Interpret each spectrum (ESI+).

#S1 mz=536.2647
145.1014 : 8 C11H13+ / 148.0048 : 100 / 149.9972 : 10 / 159.1182 : 11 C12H15+ / 223.0649 : 12 C8H15O5S+ / 285.0099 : 11 / 299.0590 : 9 / 393.2353 : 7 / 396.2526 : 7 / 411.2462 : 17 / 462.2710 : 9 C26H40NO4S+ loss of H3NaO3 / 484.2452 : 11 / 500.2413 : 7 / 518.2481 : 8
Annotation: Likely formula C26H43NO7S ([M+Na]+, ion C26H43NNaO7S+). Class: Steroids and steroid derivatives. Confidence 0.97. tR 4.0 min.

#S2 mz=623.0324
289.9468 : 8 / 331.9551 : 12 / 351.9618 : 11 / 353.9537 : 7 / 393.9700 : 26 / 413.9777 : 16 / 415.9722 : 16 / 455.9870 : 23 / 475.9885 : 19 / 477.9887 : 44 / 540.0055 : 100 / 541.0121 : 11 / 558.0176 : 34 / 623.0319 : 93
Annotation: No annotation. tR 3.7 min.

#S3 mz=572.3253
126.0242 : 66 / 213.1668 : 32 C13H25S+ / 223.1496 : 21 C17H19+ / 236.0556 : 47 / 251.1802 : 78 C19H23+ / 253.1940 : 34 C19H25+ / 319.2417 : 81 / 347.2746 : 21 / 393.2709 : 22 / 500.2830 : 100 C29H42NO4S+ loss of H8O4 / 501.2883 : 47 / 518.2874 : 48 / 519.2945 : 26 / 520.2987 : 35 C25H46NO8S+ loss of C4H4
Annotation: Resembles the [M+H]+ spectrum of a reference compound (CC(CCC(O)C(C)C(=O)NCCS(=O)(=O)O)C1CCC2C3C(O)CC4CC(O)CCC4(C)C3CC(O)C12C, m/z 574.3408); the precursor differs by -H2. Formula C29H49NO8S, [M+H]+. Likely change: two fewer hydrogens (one more ring or double bond). The formula is firmer than the structure. tR 4.3 min.

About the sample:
Source given for the study: animalia
Instrument: maXis
Preparation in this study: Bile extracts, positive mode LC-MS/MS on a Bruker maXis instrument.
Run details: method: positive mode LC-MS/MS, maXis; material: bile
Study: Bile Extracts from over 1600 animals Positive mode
